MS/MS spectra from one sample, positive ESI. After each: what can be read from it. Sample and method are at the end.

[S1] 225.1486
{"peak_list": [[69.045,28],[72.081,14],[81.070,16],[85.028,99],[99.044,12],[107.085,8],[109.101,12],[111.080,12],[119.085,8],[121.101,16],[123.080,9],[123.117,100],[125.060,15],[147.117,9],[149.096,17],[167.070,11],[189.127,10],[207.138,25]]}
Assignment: The ion is C13H21O3+. Observed at 137 s.
Annotated peaks: 81.070 C6H9+ | 85.028 C4H5O2+ | 99.044 C5H7O2+ | 107.085 C8H11+ | 109.101 C8H13+ | 111.080 C7H11O+ | 119.085 C9H11+ | 121.101 C9H13+ | 123.080 C8H11O+ | 123.117 C9H15+ | 125.060 C7H9O2+ | 147.117 C11H15+ | 149.096 C10H13O+ | 167.070 C9H11O3+ | 189.127 C13H17O+ | 207.138 C13H19O2+

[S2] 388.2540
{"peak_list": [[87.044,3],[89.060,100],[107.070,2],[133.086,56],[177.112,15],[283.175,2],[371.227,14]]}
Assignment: [M+NH4]+ of C16H34O9: Octaethylene glycol, OCCOCCOCCOCCOCCOCCOCCOCCO. Likely class: Organooxygen compounds. Observed at 147 s.
Annotated peaks: 89.060 C4H9O2+ (*CCOCCO) | 133.086 C6H13O3+ (*CCOCCOCCO) | 177.112 C8H17O4+ (*CCOCCOCCOCCO) | 371.227 C16H35O9+
Chance of each structure for C16H34O9 [M+NH4]+: Octaethylene glycol, OCCOCCOCCOCCOCCOCCOCCOCCO 90% | something else 10%

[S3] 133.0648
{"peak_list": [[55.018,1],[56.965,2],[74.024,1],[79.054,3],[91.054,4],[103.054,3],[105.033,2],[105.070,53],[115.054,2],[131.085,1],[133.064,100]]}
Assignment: The ion is C9H9O+. Observed at 125 s.
Annotated peaks: 79.054 C6H7+ | 91.054 C7H7+ | 103.054 C8H7+ | 105.070 C8H9+ | 133.064 precursor

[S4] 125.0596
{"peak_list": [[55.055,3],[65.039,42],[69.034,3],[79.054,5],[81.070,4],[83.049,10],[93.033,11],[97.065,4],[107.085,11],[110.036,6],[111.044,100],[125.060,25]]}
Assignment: The ion is C7H9O2+. Observed at 145 s.
Annotated peaks: 65.039 C5H5+ | 79.054 C6H7+ | 83.049 C5H7O+ | 93.033 C6H5O+ | 97.065 C6H9O+ | 111.044 C6H7O2+ | 125.060 precursor

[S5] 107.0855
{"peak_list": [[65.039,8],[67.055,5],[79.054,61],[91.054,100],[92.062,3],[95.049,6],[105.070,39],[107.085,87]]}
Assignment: The ion is C8H11+. Observed at 140 s.
Annotated peaks: 65.039 C5H5+ | 67.055 C5H7+ | 79.054 C6H7+ | 91.054 C7H7+ | 107.085 precursor

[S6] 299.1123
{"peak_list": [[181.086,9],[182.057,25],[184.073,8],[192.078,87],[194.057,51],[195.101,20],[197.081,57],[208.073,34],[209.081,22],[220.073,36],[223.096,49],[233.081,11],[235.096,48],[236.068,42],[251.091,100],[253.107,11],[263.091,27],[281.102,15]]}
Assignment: The ion is C14H19O7+. Observed at 128 s.
Annotated peaks: 181.086 C10H13O3+ | 182.057 C9H10O4+• | 192.078 C11H12O3+• | 194.057 C10H10O4+• | 195.101 C11H15O3+ | 197.081 C10H13O4+ | 208.073 C11H12O4+• | 209.081 C11H13O4+ | 220.073 C12H12O4+• | 223.096 C12H15O4+ | 233.081 C13H13O4+ | 235.096 C13H15O4+ | 236.068 C12H12O5+• | 251.091 C13H15O5+ | 253.107 C13H17O5+ | 263.091 C14H15O5+ | 281.102 C14H17O6+

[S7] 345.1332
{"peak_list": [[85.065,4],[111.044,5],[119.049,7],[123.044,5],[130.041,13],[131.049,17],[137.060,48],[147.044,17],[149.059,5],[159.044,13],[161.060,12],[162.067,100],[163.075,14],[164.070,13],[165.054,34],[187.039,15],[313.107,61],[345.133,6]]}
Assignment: Ion C19H21O6+, likely [M+H]+ of C19H20O6; structure open. Observed at 145 s.
Annotated peaks: 85.065 C5H9O+ | 111.044 C6H7O2+ | 119.049 C8H7O+ | 123.044 C7H7O2+ | 130.041 C9H6O+• | 131.049 C9H7O+ | 137.060 C8H9O2+ | 147.044 C9H7O2+ | 149.059 C9H9O2+ | 159.044 C10H7O2+ | 161.060 C10H9O2+ | 162.067 C10H10O2+• | 163.075 C10H11O2+ | 165.054 C9H9O3+ | 187.039 C11H7O3+ | 313.107 C18H17O5+ | 345.133 precursor

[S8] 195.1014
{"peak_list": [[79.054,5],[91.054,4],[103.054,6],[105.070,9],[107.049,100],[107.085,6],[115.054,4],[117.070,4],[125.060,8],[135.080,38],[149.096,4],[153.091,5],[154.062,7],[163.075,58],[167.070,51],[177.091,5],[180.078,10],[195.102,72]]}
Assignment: The ion is C11H15O3+. Observed at 138 s.
Annotated peaks: 79.054 C6H7+ | 91.054 C7H7+ | 103.054 C8H7+ | 105.070 C8H9+ | 107.049 C7H7O+ | 107.085 C8H11+ | 115.054 C9H7+ | 117.070 C9H9+ | 125.060 C7H9O2+ | 135.080 C9H11O+ | 153.091 C9H13O2+ | 163.075 C10H11O2+ | 167.070 C9H11O3+ | 177.091 C11H13O2+ | 195.102 precursor

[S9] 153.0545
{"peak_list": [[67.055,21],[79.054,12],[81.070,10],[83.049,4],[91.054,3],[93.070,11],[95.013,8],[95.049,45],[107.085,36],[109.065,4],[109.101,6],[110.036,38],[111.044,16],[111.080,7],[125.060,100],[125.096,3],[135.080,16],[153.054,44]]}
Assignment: The ion is C8H9O3+. Possibly formed in the source. Observed at 129 s.
Annotated peaks: 67.055 C5H7+ | 79.054 C6H7+ | 81.070 C6H9+ | 83.049 C5H7O+ | 95.013 C5H3O2+ | 95.049 C6H7O+ | 109.065 C7H9O+ | 110.036 C6H6O2+• | 111.044 C6H7O2+ | 125.060 C7H9O2+ | 153.054 precursor

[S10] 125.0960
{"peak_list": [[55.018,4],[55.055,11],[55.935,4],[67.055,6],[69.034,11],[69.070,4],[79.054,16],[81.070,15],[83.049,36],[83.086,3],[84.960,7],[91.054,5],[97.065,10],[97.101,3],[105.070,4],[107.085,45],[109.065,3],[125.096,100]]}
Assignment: The ion is C8H13O+. Observed at 139 s.
Annotated peaks: 55.018 C3H3O+ | 55.055 C4H7+ | 67.055 C5H7+ | 69.034 C4H5O+ | 69.070 C5H9+ | 79.054 C6H7+ | 81.070 C6H9+ | 83.049 C5H7O+ | 83.086 C6H11+ | 91.054 C7H7+ | 97.065 C6H9O+ | 97.101 C7H13+ | 107.085 C8H11+ | 109.065 C7H9O+ | 125.096 precursor

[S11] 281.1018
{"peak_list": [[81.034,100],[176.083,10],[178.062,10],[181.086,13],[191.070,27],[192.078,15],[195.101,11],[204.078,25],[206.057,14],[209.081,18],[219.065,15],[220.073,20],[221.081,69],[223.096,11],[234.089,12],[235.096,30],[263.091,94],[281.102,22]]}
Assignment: The ion is C14H17O6+. Observed at 128 s.
Annotated peaks: 81.034 C5H5O+ | 176.083 C11H12O2+• | 178.062 C10H10O3+• | 181.086 C10H13O3+ | 191.070 C11H11O3+ | 192.078 C11H12O3+• | 195.101 C11H15O3+ | 204.078 C12H12O3+• | 206.057 C11H10O4+• | 209.081 C11H13O4+ | 219.065 C12H11O4+ | 220.073 C12H12O4+• | 221.081 C12H13O4+ | 223.096 C12H15O4+ | 234.089 C13H14O4+• | 235.096 C13H15O4+ | 263.091 C14H15O5+ | 281.102 precursor

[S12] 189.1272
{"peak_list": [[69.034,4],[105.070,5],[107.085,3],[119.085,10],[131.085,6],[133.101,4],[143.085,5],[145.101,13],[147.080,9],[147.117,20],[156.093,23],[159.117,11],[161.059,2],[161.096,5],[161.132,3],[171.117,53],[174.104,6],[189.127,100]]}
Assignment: The ion is C13H17O+. Observed at 136 s.
Annotated peaks: 69.034 C4H5O+ | 105.070 C8H9+ | 107.085 C8H11+ | 119.085 C9H11+ | 131.085 C10H11+ | 133.101 C10H13+ | 143.085 C11H11+ | 145.101 C11H13+ | 147.080 C10H11O+ | 147.117 C11H15+ | 156.093 C12H12+• | 159.117 C12H15+ | 161.096 C11H13O+ | 161.132 C12H17+ | 171.117 C13H15+ | 174.104 C12H14O+• | 189.127 precursor

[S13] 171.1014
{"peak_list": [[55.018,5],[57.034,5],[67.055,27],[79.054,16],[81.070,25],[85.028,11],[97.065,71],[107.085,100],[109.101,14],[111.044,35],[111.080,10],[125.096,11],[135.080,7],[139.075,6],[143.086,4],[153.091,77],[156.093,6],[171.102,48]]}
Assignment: Ion C9H15O3+, likely [M+H]+ of C9H14O3; structure open. Observed at 134 s.
Annotated peaks: 55.018 C3H3O+ | 57.034 C3H5O+ | 67.055 C5H7+ | 79.054 C6H7+ | 81.070 C6H9+ | 85.028 C4H5O2+ | 97.065 C6H9O+ | 107.085 C8H11+ | 109.101 C8H13+ | 111.044 C6H7O2+ | 111.080 C7H11O+ | 125.096 C8H13O+ | 135.080 C9H11O+ | 139.075 C8H11O2+ | 153.091 C9H13O2+ | 171.102 precursor
Chance of each structure for C9H14O3 [M+H]+: 5-(3-oxopentyl)oxolan-2-one, CCC(=O)CCC1CCC(=O)O1 20% | something else 80%

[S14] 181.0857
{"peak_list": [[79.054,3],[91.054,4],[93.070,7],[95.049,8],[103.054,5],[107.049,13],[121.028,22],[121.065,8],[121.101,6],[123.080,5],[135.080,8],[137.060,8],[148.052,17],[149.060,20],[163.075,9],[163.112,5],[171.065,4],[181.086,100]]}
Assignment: The ion is C10H13O3+. Observed at 146 s.
Annotated peaks: 79.054 C6H7+ | 91.054 C7H7+ | 93.070 C7H9+ | 95.049 C6H7O+ | 103.054 C8H7+ | 107.049 C7H7O+ | 121.028 C7H5O2+ | 121.065 C8H9O+ | 123.080 C8H11O+ | 135.080 C9H11O+ | 137.060 C8H9O2+ | 148.052 C9H8O2+• | 149.060 C9H9O2+ | 163.075 C10H11O2+ | 181.086 precursor

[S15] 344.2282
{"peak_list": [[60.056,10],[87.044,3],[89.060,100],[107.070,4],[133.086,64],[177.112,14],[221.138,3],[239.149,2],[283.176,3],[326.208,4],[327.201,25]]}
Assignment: [M+NH4]+ of C14H30O8: heptaethylene glycol, OCCOCCOCCOCCOCCOCCOCCO. Likely class: Organooxygen compounds. Observed at 136 s.
Annotated peaks: 89.060 C4H9O2+ (*CCOCCO) | 133.086 C6H13O3+ (*CCOCCOCCO) | 177.112 C8H17O4+ (*CCOCCOCCOCCO) | 327.201 C14H31O8+
Chance of each structure for C14H30O8 [M+NH4]+: heptaethylene glycol, OCCOCCOCCOCCOCCOCCOCCO 96% | something else 4%

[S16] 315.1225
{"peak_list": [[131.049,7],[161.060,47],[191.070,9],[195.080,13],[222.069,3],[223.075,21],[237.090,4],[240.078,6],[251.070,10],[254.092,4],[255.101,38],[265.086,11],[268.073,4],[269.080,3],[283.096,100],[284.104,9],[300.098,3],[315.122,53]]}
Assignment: The ion is C18H19O5+. Observed at 124 s.
Annotated peaks: 131.049 C9H7O+ | 161.060 C10H9O2+ | 191.070 C11H11O3+ | 195.080 C14H11O+ | 223.075 C15H11O2+ | 251.070 C16H11O3+ | 255.101 C16H15O3+ | 265.086 C17H13O3+ | 283.096 C17H15O4+ | 315.122 precursor

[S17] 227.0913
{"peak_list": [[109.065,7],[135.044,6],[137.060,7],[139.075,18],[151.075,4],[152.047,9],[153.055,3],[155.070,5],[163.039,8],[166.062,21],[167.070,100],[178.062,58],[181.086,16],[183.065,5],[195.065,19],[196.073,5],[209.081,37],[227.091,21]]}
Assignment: Ion C11H15O5+, likely [M+H]+ of C11H14O5; structure open. Observed at 126 s.
Annotated peaks: 109.065 C7H9O+ | 135.044 C8H7O2+ | 137.060 C8H9O2+ | 139.075 C8H11O2+ | 151.075 C9H11O2+ | 155.070 C8H11O3+ | 163.039 C9H7O3+ | 166.062 C9H10O3+• | 167.070 C9H11O3+ | 178.062 C10H10O3+• | 181.086 C10H13O3+ | 183.065 C9H11O4+ | 195.065 C10H11O4+ | 209.081 C11H13O4+ | 227.091 precursor

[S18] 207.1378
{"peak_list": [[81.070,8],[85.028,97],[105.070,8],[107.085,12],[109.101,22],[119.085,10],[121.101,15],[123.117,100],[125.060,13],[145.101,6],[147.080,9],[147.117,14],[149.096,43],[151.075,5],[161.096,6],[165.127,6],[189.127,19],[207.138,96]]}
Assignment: The ion is C13H19O2+. Observed at 135 s.
Annotated peaks: 81.070 C6H9+ | 85.028 C4H5O2+ | 105.070 C8H9+ | 107.085 C8H11+ | 109.101 C8H13+ | 119.085 C9H11+ | 121.101 C9H13+ | 123.117 C9H15+ | 125.060 C7H9O2+ | 145.101 C11H13+ | 147.080 C10H11O+ | 147.117 C11H15+ | 149.096 C10H13O+ | 151.075 C9H11O2+ | 161.096 C11H13O+ | 165.127 C11H17O+ | 189.127 C13H17O+ | 207.138 precursor

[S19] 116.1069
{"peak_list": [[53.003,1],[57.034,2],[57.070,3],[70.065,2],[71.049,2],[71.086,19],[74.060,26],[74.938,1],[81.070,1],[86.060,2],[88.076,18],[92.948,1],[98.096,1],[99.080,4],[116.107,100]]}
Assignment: The ion is C6H14NO+. Likely class: Fatty Acyls. Observed at 142 s.
Annotated peaks: 57.034 C3H5O+ | 57.070 C4H9+ | 70.065 C4H8N+ | 71.049 C4H7O+ | 71.086 C5H11+ | 74.060 C3H8NO+ | 86.060 C4H8NO+ | 88.076 C4H10NO+ | 99.080 C6H11O+ | 116.107 precursor

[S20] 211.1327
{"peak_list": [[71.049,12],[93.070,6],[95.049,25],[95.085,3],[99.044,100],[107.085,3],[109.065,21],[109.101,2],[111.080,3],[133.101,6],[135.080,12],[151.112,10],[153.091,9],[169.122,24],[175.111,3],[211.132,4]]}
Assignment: The ion is C12H19O3+. Observed at 136 s.
Annotated peaks: 71.049 C4H7O+ | 93.070 C7H9+ | 95.049 C6H7O+ | 99.044 C5H7O2+ | 109.065 C7H9O+ | 133.101 C10H13+ | 135.080 C9H11O+ | 151.112 C10H15O+ | 153.091 C9H13O2+ | 169.122 C10H17O2+ | 211.132 precursor

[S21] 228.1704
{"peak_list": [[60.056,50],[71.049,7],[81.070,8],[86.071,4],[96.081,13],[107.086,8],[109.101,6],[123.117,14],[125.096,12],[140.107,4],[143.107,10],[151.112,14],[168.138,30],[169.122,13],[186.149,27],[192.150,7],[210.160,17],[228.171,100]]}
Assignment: Ion formula probably C11H22N3O2+. Observed at 123 s.
Annotated peaks: 71.049 C4H7O+ | 81.070 C6H9+ | 86.071 C3H8N3+ | 96.081 C6H10N+ | 107.086 C8H11+ | 109.101 C8H13+ | 123.117 C9H15+ | 125.096 C8H13O+ | 140.107 C8H14NO+ | 143.107 C8H15O2+ | 151.112 C10H15O+ | 168.138 C10H18NO+ | 169.122 C10H17O2+ | 186.149 C10H20NO2+ | 192.150 C11H18N3+ | 210.160 C11H20N3O+ | 228.171 precursor

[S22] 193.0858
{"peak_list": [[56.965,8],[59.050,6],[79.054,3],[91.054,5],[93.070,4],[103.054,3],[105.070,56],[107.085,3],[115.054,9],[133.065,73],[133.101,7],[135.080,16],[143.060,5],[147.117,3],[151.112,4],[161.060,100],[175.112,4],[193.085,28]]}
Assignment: The ion is C11H13O3+. Observed at 120 s.
Annotated peaks: 59.050 C3H7O+ | 91.054 C7H7+ | 93.070 C7H9+ | 105.070 C8H9+ | 115.054 C9H7+ | 133.065 C9H9O+ | 135.080 C9H11O+ | 161.060 C10H9O2+ | 193.085 precursor

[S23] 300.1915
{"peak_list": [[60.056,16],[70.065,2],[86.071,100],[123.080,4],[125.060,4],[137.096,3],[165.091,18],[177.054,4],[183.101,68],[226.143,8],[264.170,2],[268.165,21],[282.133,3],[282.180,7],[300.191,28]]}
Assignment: Ion formula probably C14H26N3O4+. Observed at 142 s.
Annotated peaks: 86.071 C3H8N3+ | 165.091 C10H13O2+ | 183.101 C10H15O3+ | 226.143 C12H20NO3+ | 268.165 C13H22N3O3+ | 282.180 C14H24N3O3+ | 300.191 precursor

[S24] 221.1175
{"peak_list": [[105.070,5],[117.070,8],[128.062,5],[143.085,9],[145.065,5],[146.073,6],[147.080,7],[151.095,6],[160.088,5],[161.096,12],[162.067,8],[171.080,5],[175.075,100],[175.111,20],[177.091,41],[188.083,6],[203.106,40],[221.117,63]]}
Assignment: The ion is C13H17O3+. Observed at 145 s.
Annotated peaks: 105.070 C8H9+ | 117.070 C9H9+ | 143.085 C11H11+ | 145.065 C10H9O+ | 147.080 C10H11O+ | 161.096 C11H13O+ | 171.080 C12H11O+ | 175.075 C11H11O2+ | 175.111 C12H15O+ | 177.091 C11H13O2+ | 203.106 C13H15O2+ | 221.117 precursor

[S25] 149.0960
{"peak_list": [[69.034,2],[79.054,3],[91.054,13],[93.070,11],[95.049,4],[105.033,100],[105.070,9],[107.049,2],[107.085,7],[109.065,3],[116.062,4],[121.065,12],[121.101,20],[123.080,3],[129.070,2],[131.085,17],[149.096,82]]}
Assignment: The ion is C10H13O+. Observed at 143 s.
Annotated peaks: 91.054 C7H7+ | 93.070 C7H9+ | 95.049 C6H7O+ | 105.033 C7H5O+ | 105.070 C8H9+ | 107.085 C8H11+ | 121.065 C8H9O+ | 121.101 C9H13+ | 131.085 C10H11+ | 149.096 precursor

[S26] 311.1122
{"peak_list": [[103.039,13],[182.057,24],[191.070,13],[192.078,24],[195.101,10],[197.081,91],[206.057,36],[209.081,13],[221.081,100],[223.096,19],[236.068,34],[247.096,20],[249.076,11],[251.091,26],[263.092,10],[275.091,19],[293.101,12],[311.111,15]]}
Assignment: The ion is C15H19O7+. Observed at 129 s.
Annotated peaks: 103.039 C4H7O3+ | 182.057 C9H10O4+• | 191.070 C11H11O3+ | 192.078 C11H12O3+• | 195.101 C11H15O3+ | 197.081 C10H13O4+ | 206.057 C11H10O4+• | 209.081 C11H13O4+ | 221.081 C12H13O4+ | 223.096 C12H15O4+ | 236.068 C12H12O5+• | 247.096 C14H15O4+ | 249.076 C13H13O5+ | 251.091 C13H15O5+ | 263.092 C14H15O5+ | 275.091 C15H15O5+ | 293.101 C15H17O6+ | 311.111 precursor

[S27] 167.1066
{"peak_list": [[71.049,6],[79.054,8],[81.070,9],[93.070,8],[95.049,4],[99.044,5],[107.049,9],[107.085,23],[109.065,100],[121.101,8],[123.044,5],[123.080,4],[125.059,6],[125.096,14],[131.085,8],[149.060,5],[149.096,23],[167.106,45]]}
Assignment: The ion is C10H15O2+. Observed at 141 s.
Annotated peaks: 71.049 C4H7O+ | 79.054 C6H7+ | 81.070 C6H9+ | 93.070 C7H9+ | 99.044 C5H7O2+ | 107.049 C7H7O+ | 107.085 C8H11+ | 109.065 C7H9O+ | 121.101 C9H13+ | 123.044 C7H7O2+ | 125.059 C7H9O2+ | 125.096 C8H13O+ | 131.085 C10H11+ | 149.096 C10H13O+ | 167.106 precursor

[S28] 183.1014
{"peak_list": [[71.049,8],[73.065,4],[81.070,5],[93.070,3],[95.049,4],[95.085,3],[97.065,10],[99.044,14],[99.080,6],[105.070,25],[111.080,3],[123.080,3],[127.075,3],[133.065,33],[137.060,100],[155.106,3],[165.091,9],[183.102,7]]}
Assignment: The ion is C10H15O3+. Observed at 135 s.
Annotated peaks: 71.049 C4H7O+ | 73.065 C4H9O+ | 81.070 C6H9+ | 97.065 C6H9O+ | 99.044 C5H7O2+ | 99.080 C6H11O+ | 105.070 C8H9+ | 133.065 C9H9O+ | 137.060 C8H9O2+ | 165.091 C10H13O2+ | 183.102 precursor

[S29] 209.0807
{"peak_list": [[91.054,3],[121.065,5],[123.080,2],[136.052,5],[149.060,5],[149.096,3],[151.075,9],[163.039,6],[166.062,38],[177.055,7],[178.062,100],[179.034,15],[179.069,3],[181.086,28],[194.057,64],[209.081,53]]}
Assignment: The ion is C11H13O4+. Observed at 126 s.
Annotated peaks: 121.065 C8H9O+ | 149.060 C9H9O2+ | 151.075 C9H11O2+ | 163.039 C9H7O3+ | 166.062 C9H10O3+• | 177.055 C10H9O3+ | 178.062 C10H10O3+• | 179.034 C9H7O4+ | 181.086 C10H13O3+ | 194.057 C10H10O4+• | 209.081 precursor

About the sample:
Source given for the study: environmental samples
MS platform: Q Exactive
Study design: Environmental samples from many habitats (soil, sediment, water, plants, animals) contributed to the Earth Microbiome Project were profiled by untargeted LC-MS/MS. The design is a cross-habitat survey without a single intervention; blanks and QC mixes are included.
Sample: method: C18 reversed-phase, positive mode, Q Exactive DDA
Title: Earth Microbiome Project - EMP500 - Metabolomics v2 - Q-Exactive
